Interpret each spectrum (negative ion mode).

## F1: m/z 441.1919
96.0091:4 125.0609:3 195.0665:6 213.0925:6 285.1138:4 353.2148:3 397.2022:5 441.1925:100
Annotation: Ion formula C25H29O7-; adduct and structure open. Estimated probability 1.00.
Assigned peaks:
- 125.0609 = C7H9O2-
- 195.0665 = C10H11O4-
- 213.0925 = C14H13O2-
- 285.1138 = C17H17O4- (C8H12O3 lost)
- 397.2022 = C24H29O5- (CO2 lost)
- 441.1925 = C25H29O7- precursor

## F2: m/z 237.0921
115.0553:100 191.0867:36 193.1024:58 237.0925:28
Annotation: Ion formula C16H13O2-; adduct and structure open. Estimated probability 1.00.
Assigned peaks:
- 115.0553 = C9H7- (C7H6O2 lost)
- 191.0867 = C15H11- (CH2O2 lost)
- 193.1024 = C15H13- (CO2 lost)
- 237.0925 = C16H13O2- precursor

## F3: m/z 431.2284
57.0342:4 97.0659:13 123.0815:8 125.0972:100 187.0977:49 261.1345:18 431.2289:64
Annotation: Ion formula C21H35O9-; adduct and structure open. Class: Glycerolipids. Estimated probability 1.00.
Assigned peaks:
- 57.0342 = C3H5O-
- 97.0659 = C6H9O-
- 123.0815 = C8H11O-
- 125.0972 = C8H13O-
- 187.0977 = C9H15O4-
- 261.1345 = C12H21O6- (C9H14O3 lost)
- 431.2289 = C21H35O9- precursor

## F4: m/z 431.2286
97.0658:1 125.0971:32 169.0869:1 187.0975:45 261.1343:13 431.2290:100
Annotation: Ion formula C21H35O9-; adduct and structure open. Estimated probability 1.00.
Assigned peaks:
- 125.0971 = C8H13O-
- 187.0975 = C9H15O4-
- 261.1343 = C12H21O6- (C9H14O3 lost)
- 431.2290 = C21H35O9- precursor

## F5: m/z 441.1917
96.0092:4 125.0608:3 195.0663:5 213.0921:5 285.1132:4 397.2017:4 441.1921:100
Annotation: Ion formula C25H29O7-; adduct and structure open. Estimated probability 1.00.
Assigned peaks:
- 125.0608 = C7H9O2-
- 195.0663 = C10H11O4-
- 213.0921 = C14H13O2-
- 285.1132 = C17H17O4- (C8H12O3 lost)
- 397.2017 = C24H29O5- (CO2 lost)
- 441.1921 = C25H29O7- precursor

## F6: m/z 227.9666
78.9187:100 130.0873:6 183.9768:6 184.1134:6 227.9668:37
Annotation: Ion C8H7BrNO2-, likely [M-H]- of C8H8BrNO2; structure open. Estimated probability 0.99.
Assigned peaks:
- 78.9187 = Br- (C8H7NO2 lost)
- 183.9768 = C7H7BrN- (CO2 lost)
- 227.9668 = C8H7BrNO2- precursor

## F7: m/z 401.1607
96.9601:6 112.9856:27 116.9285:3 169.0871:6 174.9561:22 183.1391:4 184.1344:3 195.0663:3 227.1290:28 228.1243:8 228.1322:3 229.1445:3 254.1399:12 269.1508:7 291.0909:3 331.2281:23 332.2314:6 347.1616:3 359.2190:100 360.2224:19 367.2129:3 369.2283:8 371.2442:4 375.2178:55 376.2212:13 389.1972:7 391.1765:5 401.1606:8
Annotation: No annotation.

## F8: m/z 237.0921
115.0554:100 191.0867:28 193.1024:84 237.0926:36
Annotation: Ion formula C16H13O2-; adduct and structure open. Estimated probability 1.00.
Assigned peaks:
- 115.0554 = C9H7- (C7H6O2 lost)
- 191.0867 = C15H11- (CH2O2 lost)
- 193.1024 = C15H13- (CO2 lost)
- 237.0926 = C16H13O2- precursor

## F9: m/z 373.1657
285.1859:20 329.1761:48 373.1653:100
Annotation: Ion C21H25O6-, likely [M-H]- of C21H26O6; structure open. Estimated probability 0.95.
Assigned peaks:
- 285.1859 = C19H25O2- (C2O4 lost)
- 329.1761 = C20H25O4- (CO2 lost)
- 373.1653 = C21H25O6- precursor

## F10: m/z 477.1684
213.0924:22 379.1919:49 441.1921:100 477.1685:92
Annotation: Ion formula C25H30ClO7-; adduct and structure open. Estimated probability 0.97.
Assigned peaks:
- 213.0924 = C14H13O2-
- 379.1919 = C24H27O4- (CH3ClO3 lost)
- 441.1921 = C25H29O7- (HCl lost)
- 477.1685 = C25H30ClO7- precursor

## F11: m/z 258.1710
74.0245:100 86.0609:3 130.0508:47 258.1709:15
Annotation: Ion C13H24NO4-, likely [M-H]- of C13H25NO4; structure open. Estimated probability 0.99.
Assigned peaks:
- 74.0245 = C2H4NO2- (C11H20O2 lost)
- 130.0508 = C5H8NO3- (C8H16O lost)
- 258.1709 = C13H24NO4- precursor

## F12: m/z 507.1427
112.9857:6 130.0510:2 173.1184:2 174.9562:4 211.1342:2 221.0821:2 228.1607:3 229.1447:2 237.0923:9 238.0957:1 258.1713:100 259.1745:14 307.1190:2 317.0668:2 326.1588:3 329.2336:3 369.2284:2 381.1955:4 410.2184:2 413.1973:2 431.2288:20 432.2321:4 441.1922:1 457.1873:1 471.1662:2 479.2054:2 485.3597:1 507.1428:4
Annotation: No annotation.

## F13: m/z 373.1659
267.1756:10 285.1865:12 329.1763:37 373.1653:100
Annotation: Ion C21H25O6-, likely [M-H]- of C21H26O6; structure open. Estimated probability 0.95.
Assigned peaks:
- 267.1756 = C19H23O- (C2H2O5 lost)
- 285.1865 = C19H25O2- (C2O4 lost)
- 329.1763 = C20H25O4- (CO2 lost)
- 373.1653 = C21H25O6- precursor

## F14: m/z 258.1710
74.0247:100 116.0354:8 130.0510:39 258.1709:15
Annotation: Ion C13H24NO4-, likely [M-H]- of C13H25NO4; structure open. Class: Carboxylic acids and derivatives. Estimated probability 0.99.
Candidates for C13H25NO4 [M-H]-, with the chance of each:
- 3-hydroxyundecanoyl glycine, CCCCCCCCC(O)CC(=O)NCC(=O)O (in silico) (0.11)
- none of these (0.89)
Assigned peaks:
- 74.0247 = C2H4NO2- (C11H20O2 lost)
- 116.0354 = C4H6NO3- (C9H18O lost)
- 130.0510 = C5H8NO3- (C8H16O lost)
- 258.1709 = C13H24NO4- precursor

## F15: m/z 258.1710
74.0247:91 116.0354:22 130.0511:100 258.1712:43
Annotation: Ion C13H24NO4-, likely [M-H]- of C13H25NO4; structure open. Class: Carboxylic acids and derivatives. Estimated probability 0.99.
Candidates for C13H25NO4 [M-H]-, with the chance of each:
- 3-hydroxyundecanoyl glycine, CCCCCCCCC(O)CC(=O)NCC(=O)O (in silico) (0.11)
- none of these (0.89)
Assigned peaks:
- 74.0247 = C2H4NO2- (C11H20O2 lost)
- 116.0354 = C4H6NO3- (C9H18O lost)
- 130.0511 = C5H8NO3- (C8H16O lost)
- 258.1712 = C13H24NO4- precursor

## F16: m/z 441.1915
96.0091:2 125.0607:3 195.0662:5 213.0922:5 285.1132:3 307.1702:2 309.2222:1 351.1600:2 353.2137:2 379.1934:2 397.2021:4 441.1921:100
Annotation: Ion formula C25H29O7-; adduct and structure open. Estimated probability 1.00.
Assigned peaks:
- 125.0607 = C7H9O2-
- 195.0662 = C10H11O4-
- 213.0922 = C14H13O2-
- 285.1132 = C17H17O4- (C8H12O3 lost)
- 307.1702 = C21H23O2- (C4H6O5 lost)
- 309.2222 = C22H29O- (C3O6 lost)
- 351.1600 = C22H23O4- (C3H6O3 lost)
- 397.2021 = C24H29O5- (CO2 lost)
- 441.1921 = C25H29O7- precursor

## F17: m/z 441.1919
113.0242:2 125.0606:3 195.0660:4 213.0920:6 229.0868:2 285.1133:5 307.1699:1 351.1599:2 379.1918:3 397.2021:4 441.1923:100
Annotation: Ion formula C25H29O7-; adduct and structure open. Estimated probability 1.00.
Assigned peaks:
- 113.0242 = C5H5O3-
- 125.0606 = C7H9O2-
- 195.0660 = C10H11O4-
- 213.0920 = C14H13O2-
- 229.0868 = C14H13O3-
- 285.1133 = C17H17O4- (C8H12O3 lost)
- 307.1699 = C21H23O2- (C4H6O5 lost)
- 351.1599 = C22H23O4- (C3H6O3 lost)
- 379.1918 = C24H27O4- (CH2O3 lost)
- 397.2021 = C24H29O5- (CO2 lost)
- 441.1923 = C25H29O7- precursor

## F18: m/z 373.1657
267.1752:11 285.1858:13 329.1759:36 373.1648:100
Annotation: Ion C21H25O6-, likely [M-H]- of C21H26O6; structure open. Estimated probability 0.95.
Assigned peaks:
- 267.1752 = C19H23O- (C2H2O5 lost)
- 285.1858 = C19H25O2- (C2O4 lost)
- 329.1759 = C20H25O4- (CO2 lost)
- 373.1648 = C21H25O6- precursor

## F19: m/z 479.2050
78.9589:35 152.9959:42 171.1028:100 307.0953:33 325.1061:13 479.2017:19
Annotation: Ion formula C21H36O10P-; adduct and structure open. Estimated probability 0.98.
Assigned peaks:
- 78.9589 = O3P-
- 152.9959 = C3H6O5P-
- 171.1028 = C9H15O3-
- 307.0953 = C12H20O7P- (C9H16O3 lost)
- 325.1061 = C12H22O8P- (C9H14O2 lost)
- 479.2017 = C21H36O10P- precursor

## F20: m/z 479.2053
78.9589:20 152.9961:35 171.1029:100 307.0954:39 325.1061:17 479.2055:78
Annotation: Ion formula C21H36O10P-; adduct and structure open. Estimated probability 0.98.
Assigned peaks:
- 78.9589 = O3P-
- 152.9961 = C3H6O5P-
- 171.1029 = C9H15O3-
- 307.0954 = C12H20O7P- (C9H16O3 lost)
- 325.1061 = C12H22O8P- (C9H14O2 lost)
- 479.2055 = C21H36O10P- precursor

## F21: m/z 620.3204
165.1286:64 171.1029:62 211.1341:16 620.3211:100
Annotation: Ion C29H51NO11P-, likely [M-H]- of C29H52NO11P; structure open. Estimated probability 0.94.
Assigned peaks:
- 165.1286 = C11H17O-
- 171.1029 = C9H15O3-
- 211.1341 = C12H19O3-
- 620.3211 = C29H51NO11P- precursor

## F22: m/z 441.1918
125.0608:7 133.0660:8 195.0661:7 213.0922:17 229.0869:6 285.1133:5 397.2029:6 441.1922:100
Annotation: Ion formula C25H29O7-; adduct and structure open. Estimated probability 1.00.
Assigned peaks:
- 125.0608 = C7H9O2-
- 133.0660 = C9H9O-
- 195.0661 = C10H11O4-
- 213.0922 = C14H13O2-
- 229.0869 = C14H13O3-
- 285.1133 = C17H17O4- (C8H12O3 lost)
- 397.2029 = C24H29O5- (CO2 lost)
- 441.1922 = C25H29O7- precursor
